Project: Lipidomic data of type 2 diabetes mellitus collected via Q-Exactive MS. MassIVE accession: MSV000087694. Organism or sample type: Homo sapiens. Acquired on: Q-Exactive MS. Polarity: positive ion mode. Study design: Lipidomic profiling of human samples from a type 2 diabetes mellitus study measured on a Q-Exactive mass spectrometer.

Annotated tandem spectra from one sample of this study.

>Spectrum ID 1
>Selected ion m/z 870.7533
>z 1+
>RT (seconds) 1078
67.055 ... 568 = C5H7+
69.071 ... 261 = C5H9+
79.055 ... 199 = C6H7+
81.070 ... 711 = C6H9+
83.086 ... 232 = C6H11+
93.070 ... 239 = C7H9+
95.086 ... 593 = C7H11+
107.086 ... 149 = C8H11+
109.101 ... 266 = C8H13+
121.101 ... 218 = C9H13+
135.117 ... 153 = C10H15+
573.487 ... 1000
574.491 ... 196
599.503 ... 591
Result: Lipid: TG 52:5 (C55H96O6, [M+NH4]+). Only the total of carbons and double bonds is known.

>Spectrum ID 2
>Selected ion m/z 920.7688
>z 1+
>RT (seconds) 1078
67.055 ... 853 = C5H7+
69.071 ... 396 = C5H9+
79.055 ... 579 = C6H7+
81.070 ... 1000 = C6H9+
91.055 ... 615 = C7H7+
93.070 ... 690 = C7H9+
95.086 ... 904 = C7H11+
105.070 ... 405 = C8H9+
107.086 ... 373 = C8H11+
109.101 ... 377 = C8H13+
121.101 ... 488 = C9H13+
573.487 ... 397
575.503 ... 489
599.503 ... 551 = C39H67O4+
Result: Lipid: TG 56:8 (C59H98O6, [M+NH4]+). Only the total of carbons and double bonds is known.

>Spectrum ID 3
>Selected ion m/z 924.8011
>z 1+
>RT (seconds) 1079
67.055 ... 750 = C5H7+
69.071 ... 398 = C5H9+
79.055 ... 424 = C6H7+
81.070 ... 1000 = C6H9+
83.086 ... 292 = C6H11+
91.055 ... 363 = C7H7+
92.021 ... 232
93.070 ... 488 = C7H9+
95.086 ... 820 = C7H11+
107.086 ... 316 = C8H11+
109.101 ... 450 = C8H13+
121.101 ... 340 = C9H13+
600.510 ... 210
626.523 ... 307
Result: Ion formula C59H106NO6+; adduct and structure open. Confidence 0.90.

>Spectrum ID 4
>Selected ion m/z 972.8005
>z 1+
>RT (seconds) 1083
79.055 ... 756 = C6H7+
81.070 ... 1000 = C6H9+
91.055 ... 962 = C7H7+
93.070 ... 724 = C7H9+
95.086 ... 887 = C7H11+
105.070 ... 673 = C8H9+
109.101 ... 408 = C8H13+
119.086 ... 569 = C9H11+
121.101 ... 412 = C9H13+
131.086 ... 431 = C10H11+
133.101 ... 445 = C10H13+
625.519 ... 512 = C41H69O4+
627.535 ... 398 = C41H71O4+
651.534 ... 657
Result: Lipid: TG 60:10 (C63H102O6, [M+NH4]+). Sum composition; the individual chains are not resolved.

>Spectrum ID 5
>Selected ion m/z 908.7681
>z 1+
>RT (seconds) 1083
67.055 ... 859 = C5H7+
69.071 ... 455 = C5H9+
79.055 ... 440 = C6H7+
81.070 ... 1000 = C6H9+
83.086 ... 335 = C6H11+
91.055 ... 595 = C7H7+
93.070 ... 554 = C7H9+
95.086 ... 871 = C7H11+
109.101 ... 418 = C8H13+
119.085 ... 406 = C9H11+
121.101 ... 393 = C9H13+
587.503 ... 975
610.495 ... 688
611.502 ... 323
Result: Ion formula C58H102NO6+; adduct and structure open. Confidence 1.00.

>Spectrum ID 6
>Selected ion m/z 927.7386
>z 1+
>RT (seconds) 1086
67.055 ... 129 = C5H7+
69.071 ... 59 = C5H9+
74.097 ... 65
79.055 ... 56 = C6H7+
81.070 ... 146 = C6H9+
83.086 ... 75 = C6H11+
91.055 ... 67 = C7H7+
93.070 ... 83 = C7H9+
95.086 ... 147 = C7H11+
100.112 ... 110
109.101 ... 51 = C8H13+
121.101 ... 67 = C9H13+
647.497 ... 46
927.740 ... 1000 = C59H100NaO6+ precursor
Result: C59H100NaO6+; most likely C59H100O6 as [M+Na]+. No structure assigned. Confidence 0.93.

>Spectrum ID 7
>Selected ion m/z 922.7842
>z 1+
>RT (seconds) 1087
67.055 ... 766 = C5H7+
69.071 ... 324 = C5H9+
79.055 ... 381 = C6H7+
81.070 ... 1000 = C6H9+
91.055 ... 433 = C7H7+
93.070 ... 514 = C7H9+
95.086 ... 824 = C7H11+
105.070 ... 305 = C8H9+
107.086 ... 295 = C8H11+
109.101 ... 380 = C8H13+
119.086 ... 316 = C9H11+
121.101 ... 330 = C9H13+
601.518 ... 544
625.519 ... 569
Result: Level 3: TG 56:7 | C59H100O6 | [M+NH4]+. Sum composition; the individual chains are not resolved.

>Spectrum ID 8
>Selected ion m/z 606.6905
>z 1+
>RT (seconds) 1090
57.071 ... 119 = C4H9+
69.070 ... 5 = C5H9+
71.086 ... 118 = C5H11+
83.086 ... 6 = C6H11+
85.102 ... 68 = C6H13+
217.018 ... 33
218.021 ... 12
606.691 ... 1000 = C42H88N+ precursor
Result: Ion formula C42H88N+; adduct and structure open. Confidence 0.99.

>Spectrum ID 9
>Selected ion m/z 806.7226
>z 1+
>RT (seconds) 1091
57.071 ... 249 = C4H9+
67.055 ... 404 = C5H7+
69.071 ... 395 = C5H9+
71.086 ... 268 = C5H11+
81.070 ... 546 = C6H9+
83.086 ... 344 = C6H11+
95.086 ... 523 = C7H11+
97.102 ... 217 = C7H13+
109.101 ... 256 = C8H13+
111.081 ... 218 = C7H11O+
121.101 ... 406 = C9H13+
135.117 ... 297 = C10H15+
535.472 ... 1000 = C34H63O4+
549.487 ... 310
Result: Level 3: TG 47:2 | C50H92O6 | [M+NH4]+. Sum composition; the individual chains are not resolved.

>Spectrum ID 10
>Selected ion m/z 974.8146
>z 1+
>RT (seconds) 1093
69.071 ... 320 = C5H9+
79.055 ... 509 = C6H7+
81.070 ... 1000 = C6H9+
91.055 ... 559 = C7H7+
93.070 ... 551 = C7H9+
95.086 ... 794 = C7H11+
105.070 ... 408 = C8H9+
107.086 ... 329 = C8H11+
109.101 ... 416 = C8H13+
119.086 ... 305 = C9H11+
121.101 ... 403 = C9H13+
131.086 ... 306 = C10H11+
601.520 ... 332 = C39H69O4+
677.550 ... 362 = C45H73O4+
Result: Lipid: TG 60:9 (C63H104O6, [M+NH4]+).

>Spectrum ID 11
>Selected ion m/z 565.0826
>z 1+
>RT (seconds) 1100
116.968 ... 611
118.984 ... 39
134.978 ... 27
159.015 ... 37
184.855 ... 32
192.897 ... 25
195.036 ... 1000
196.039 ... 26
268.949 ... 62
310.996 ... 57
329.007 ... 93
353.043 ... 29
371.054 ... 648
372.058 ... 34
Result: No annotation.

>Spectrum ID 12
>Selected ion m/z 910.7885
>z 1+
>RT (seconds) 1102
67.055 ... 539 = C5H7+
69.071 ... 304 = C5H9+
79.055 ... 322 = C6H7+
81.070 ... 650 = C6H9+
91.055 ... 415 = C7H7+
93.070 ... 324 = C7H9+
95.086 ... 695 = C7H11+
105.070 ... 346 = C8H9+
109.101 ... 299 = C8H13+
119.085 ... 311 = C9H11+
203.179 ... 319 = C15H23+
287.237 ... 264
589.519 ... 1000 = C38H69O4+
612.513 ... 365 = C40H68O4+•
Result: Ion formula C58H104NO6+; adduct and structure open. Confidence 0.95.

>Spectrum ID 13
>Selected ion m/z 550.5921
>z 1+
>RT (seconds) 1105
57.071 ... 127 = C4H9+
58.066 ... 20 = C3H8N+
67.055 ... 18 = C5H7+
69.071 ... 57 = C5H9+
71.086 ... 122 = C5H11+
81.071 ... 38 = C6H9+
83.086 ... 47 = C6H11+
85.102 ... 53 = C6H13+
92.021 ... 19
95.086 ... 36 = C7H11+
109.101 ... 15 = C8H13+
282.316 ... 186 = C19H40N+
296.331 ... 41
550.592 ... 1000 = C37H76NO+ precursor
Result: Ion formula C37H76NO+; adduct and structure open. Confidence 0.92.

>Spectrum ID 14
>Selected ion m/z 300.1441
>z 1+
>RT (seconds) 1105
57.071 ... 10 = C4H9+
71.086 ... 8 = C5H11+
89.060 ... 26 = C4H9O2+
90.967 ... 8
92.020 ... 42
93.058 ... 27 = C6H7N+•
106.065 ... 198 = C7H8N+
108.082 ... 6
262.779 ... 7
282.134 ... 43 = C14H20NO5+ (H2O lost)
300.144 ... 1000 = C14H22NO6+ precursor
Result: Level 4: C14H21NO6 | [M+H]+.

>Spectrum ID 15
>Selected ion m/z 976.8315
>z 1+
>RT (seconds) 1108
69.071 ... 385 = C5H9+
79.055 ... 478 = C6H7+
81.070 ... 1000 = C6H9+
91.055 ... 491 = C7H7+
93.070 ... 492 = C7H9+
95.086 ... 876 = C7H11+
105.070 ... 324 = C8H9+
109.101 ... 393 = C8H13+
121.101 ... 368 = C9H13+
131.085 ... 298 = C10H11+
601.518 ... 550
677.547 ... 541
679.565 ... 470
959.801 ... 283
Result: Level 3: TG 60:8 | C63H106O6 | [M+NH4]+. Only the total of carbons and double bonds is known.

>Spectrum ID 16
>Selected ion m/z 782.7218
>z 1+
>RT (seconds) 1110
57.071 ... 306 = C4H9+
67.055 ... 114 = C5H7+
69.071 ... 160 = C5H9+
71.086 ... 442 = C5H11+
81.070 ... 269 = C6H9+
83.086 ... 153 = C6H11+
85.102 ... 254 = C6H13+
86.097 ... 181 = C5H12N+
95.086 ... 451 = C7H11+
109.101 ... 231 = C8H13+
184.073 ... 1000 = C9H12O4+•
509.456 ... 598
523.472 ... 538 = C33H63O4+
537.488 ... 433 = C34H65O4+
Result: Precursor ion composition C48H96NO6+; no structure assigned.

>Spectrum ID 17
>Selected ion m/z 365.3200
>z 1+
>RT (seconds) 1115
69.070 ... 60 = C5H9+
81.071 ... 340 = C6H9+
83.086 ... 71 = C6H11+
95.086 ... 72 = C7H11+
97.102 ... 57 = C7H13+
105.070 ... 51 = C8H9+
145.101 ... 48 = C11H13+
157.101 ... 243 = C12H13+
183.117 ... 62 = C14H15+
197.133 ... 123 = C15H17+
211.148 ... 90 = C16H19+
225.164 ... 62 = C17H21+
239.178 ... 55
365.320 ... 1000 = C27H41+ precursor
Result: Ion formula C27H41+; adduct and structure open. Confidence 0.93.

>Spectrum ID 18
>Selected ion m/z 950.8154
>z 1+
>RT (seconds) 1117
67.055 ... 398 = C5H7+
69.071 ... 277 = C5H9+
79.055 ... 213 = C6H7+
81.070 ... 442 = C6H9+
83.086 ... 224 = C6H11+
91.055 ... 236 = C7H7+
93.070 ... 269 = C7H9+
95.086 ... 451 = C7H11+
97.102 ... 152 = C7H13+
105.070 ... 160 = C8H9+
109.101 ... 205 = C8H13+
121.101 ... 200 = C9H13+
603.534 ... 1000
651.534 ... 286
Result: [M+NH4]+ of TG 58:7, C61H104O6 (rule-based lipid annotation). Sum composition; the individual chains are not resolved.

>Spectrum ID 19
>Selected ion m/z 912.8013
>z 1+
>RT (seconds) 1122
67.055 ... 204 = C5H7+
79.055 ... 127 = C6H7+
81.070 ... 256 = C6H9+
83.086 ... 136 = C6H11+
91.055 ... 144 = C7H7+
93.070 ... 128 = C7H9+
95.086 ... 281 = C7H11+
109.102 ... 129 = C8H13+
264.268 ... 1000
591.534 ... 314
612.607 ... 172
614.524 ... 384
632.632 ... 131
894.869 ... 223
Result: Level 3: TG 55:5 | C58H102O6 | [M+NH4]+.

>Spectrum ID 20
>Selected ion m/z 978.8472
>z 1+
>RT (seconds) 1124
69.070 ... 426 = C5H9+
79.055 ... 542 = C6H7+
81.070 ... 1000 = C6H9+
83.086 ... 339 = C6H11+
91.055 ... 402 = C7H7+
93.070 ... 501 = C7H9+
95.086 ... 785 = C7H11+
105.070 ... 277 = C8H9+
107.086 ... 333 = C8H11+
109.102 ... 419 = C8H13+
121.102 ... 398 = C9H13+
603.533 ... 462
679.566 ... 857 = C45H75O4+
961.819 ... 325
Result: Lipid: TG 60:7 (C63H108O6, [M+NH4]+).

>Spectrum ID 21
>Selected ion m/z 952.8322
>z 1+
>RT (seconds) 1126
67.055 ... 753 = C5H7+
69.071 ... 501 = C5H9+
79.055 ... 418 = C6H7+
81.070 ... 1000 = C6H9+
83.086 ... 416 = C6H11+
91.055 ... 495 = C7H7+
93.070 ... 500 = C7H9+
95.086 ... 945 = C7H11+
105.070 ... 366 = C8H9+
109.101 ... 399 = C8H13+
121.101 ... 407 = C9H13+
603.534 ... 640
651.534 ... 428
653.550 ... 672
Result: triacylglycerol; TG 58:6; C61H106O6; [M+NH4]+. Only the total of carbons and double bonds is known.

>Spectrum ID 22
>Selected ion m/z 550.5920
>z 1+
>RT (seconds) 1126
57.071 ... 132 = C4H9+
58.066 ... 88 = C3H8N+
67.055 ... 32 = C5H7+
69.071 ... 98 = C5H9+
71.086 ... 101 = C5H11+
81.070 ... 96 = C6H9+
83.086 ... 63 = C6H11+
92.019 ... 49
92.025 ... 41
95.086 ... 82 = C7H11+
97.101 ... 25 = C7H13+
282.315 ... 147 = C19H40N+
296.331 ... 97
550.592 ... 1000 = C37H76NO+ precursor
Result: Ion formula C37H76NO+; adduct and structure open. Confidence 0.92.

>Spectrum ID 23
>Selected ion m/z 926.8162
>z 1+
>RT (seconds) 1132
67.055 ... 389 = C5H7+
79.055 ... 233 = C6H7+
81.070 ... 394 = C6H9+
91.055 ... 411 = C7H7+
95.086 ... 462 = C7H11+
105.070 ... 304 = C8H9+
119.086 ... 284 = C9H11+
133.101 ... 254 = C10H13+
203.180 ... 419 = C15H23+
269.226 ... 239 = C20H29+
287.237 ... 400 = C20H31O+
605.550 ... 1000
625.518 ... 314
627.535 ... 311 = C41H71O4+
Result: Lipid: TG 56:5 (C59H104O6, [M+NH4]+). Only the total of carbons and double bonds is known.

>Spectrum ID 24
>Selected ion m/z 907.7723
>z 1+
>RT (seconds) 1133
67.055 ... 88 = C5H7+
69.071 ... 94 = C5H9+
81.070 ... 107 = C6H9+
83.086 ... 88 = C6H11+
95.086 ... 128 = C7H11+
97.102 ... 59 = C7H13+
109.101 ... 55 = C8H13+
121.101 ... 59 = C9H13+
603.534 ... 124 = C37H72NaO4+
605.540 ... 58
606.544 ... 69
607.548 ... 57 = C42H71O2+
625.517 ... 90 = C39H70NaO4+
907.771 ... 1000 = C57H104NaO6+ precursor
Result: Tentative composition C57H104NaO6+.

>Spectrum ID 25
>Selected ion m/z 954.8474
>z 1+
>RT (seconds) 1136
67.055 ... 736 = C5H7+
69.045 ... 315
69.071 ... 427 = C5H9+
79.055 ... 334 = C6H7+
81.070 ... 1000 = C6H9+
83.086 ... 508 = C6H11+
93.070 ... 366 = C7H9+
95.086 ... 940 = C7H11+
107.086 ... 286 = C8H11+
109.101 ... 493 = C8H13+
121.101 ... 375 = C9H13+
599.502 ... 311
655.565 ... 693
657.581 ... 636
Result: Lipid: TG 58:5 (C61H108O6, [M+NH4]+). Sum composition; the individual chains are not resolved.

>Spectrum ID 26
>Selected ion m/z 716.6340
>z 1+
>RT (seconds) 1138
81.070 ... 140 = C6H9+
83.086 ... 85 = C6H11+
95.086 ... 176 = C7H11+
107.086 ... 68 = C8H11+
109.102 ... 158 = C8H13+
121.101 ... 83 = C9H13+
123.117 ... 73 = C9H15+
135.117 ... 181 = C10H15+
147.117 ... 252 = C11H15+
149.132 ... 90 = C11H17+
161.132 ... 209 = C12H17+
175.148 ... 108 = C13H19+
369.351 ... 1000
370.354 ... 112
Result: Lipid: CE 22:5 (C49H78O2, [M+NH4]+). Double-bond position and branching are not determined.

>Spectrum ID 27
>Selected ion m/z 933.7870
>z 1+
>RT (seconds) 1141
67.055 ... 97 = C5H7+
69.071 ... 82 = C5H9+
71.086 ... 32 = C5H11+
81.071 ... 101 = C6H9+
83.086 ... 90 = C6H11+
85.102 ... 34 = C6H13+
93.070 ... 27 = C7H9+
95.086 ... 146 = C7H11+
97.102 ... 35 = C7H13+
100.113 ... 123
264.267 ... 33
627.538 ... 29 = C41H71O4+
813.675 ... 28
933.785 ... 1000 = C59H106NaO6+ precursor
Result: Tentative composition C59H106NaO6+.

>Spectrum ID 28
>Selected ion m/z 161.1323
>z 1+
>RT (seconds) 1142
67.055 ... 58 = C5H7+ (C7H10 lost)
69.071 ... 45 = C5H9+ (C7H8 lost)
72.045 ... 25
79.055 ... 47 = C6H7+ (C6H10 lost)
81.070 ... 152 = C6H9+ (C6H8 lost)
91.055 ... 158 = C7H7+ (C5H10 lost)
93.070 ... 112 = C7H9+ (C5H8 lost)
95.086 ... 46 = C7H11+ (C5H6 lost)
105.070 ... 380 = C8H9+ (C4H8 lost)
107.086 ... 32 = C8H11+ (C4H6 lost)
119.086 ... 400 = C9H11+ (C3H6 lost)
120.088 ... 20
133.101 ... 239 = C10H13+ (C2H4 lost)
161.132 ... 1000 = C12H17+ precursor
Result: Ion formula C12H17+; adduct and structure open. May be an in-source fragment. Confidence 0.99.

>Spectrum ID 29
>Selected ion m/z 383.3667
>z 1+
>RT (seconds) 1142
69.071 ... 140 = C5H9+
71.086 ... 144 = C5H11+
81.070 ... 542 = C6H9+
83.086 ... 162 = C6H11+
95.086 ... 374 = C7H11+
97.102 ... 162 = C7H13+
109.102 ... 321 = C8H13+
121.101 ... 151 = C9H13+
135.117 ... 279 = C10H15+
147.117 ... 375 = C11H15+
149.132 ... 194 = C11H17+
161.132 ... 406 = C12H17+
175.148 ... 162 = C13H19+
383.368 ... 1000 = C28H47+ precursor
Result: Ion formula C28H47+; adduct and structure open. Likely class: Steroids and steroid derivatives. Confidence 1.00.
Ranked candidates: Campesterol, CC(C)C(C)CCC(C)C1CCC2C3CC=C4CC(O)CCC4(C)C3CCC12C as [M+H-H2O]+ (0.26); 6alpha-hydroxycampestanol, CC(C)C(C)CCC(C)C1CCC2C3CC(O)C4CC(O)CCC4(C)C3CCC12C as [M+H-2H2O]+ (0.04); none of these (0.70)

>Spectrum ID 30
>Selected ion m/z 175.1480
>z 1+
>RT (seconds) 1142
79.055 ... 34 = C6H7+ (C7H12 lost)
81.070 ... 171 = C6H9+ (C7H10 lost)
88.022 ... 72
91.055 ... 84 = C7H7+ (C6H12 lost)
93.070 ... 115 = C7H9+ (C6H10 lost)
95.086 ... 128 = C7H11+ (C6H8 lost)
105.070 ... 219 = C8H9+ (C5H10 lost)
107.086 ... 79 = C8H11+ (C5H8 lost)
116.968 ... 37
119.086 ... 357 = C9H11+ (C4H8 lost)
130.032 ... 58
133.101 ... 268 = C10H13+ (C3H6 lost)
147.117 ... 133 = C11H15+ (C2H4 lost)
175.148 ... 1000 = C13H19+ precursor
Result: Ion formula C13H19+; adduct and structure open. Confidence 1.00.
Ranked candidates for C13H20O [M+H-H2O]+: 2,5,5-trimethyl-1,3,6,7-tetrahydronaphthalen-2-ol, CC1(O)CC=C2C(=CCCC2(C)C)C1 (0.12); CC1=CC2=CC(O)CC(C)(C)C2CC1 (in silico) (0.03); none of these (0.85)
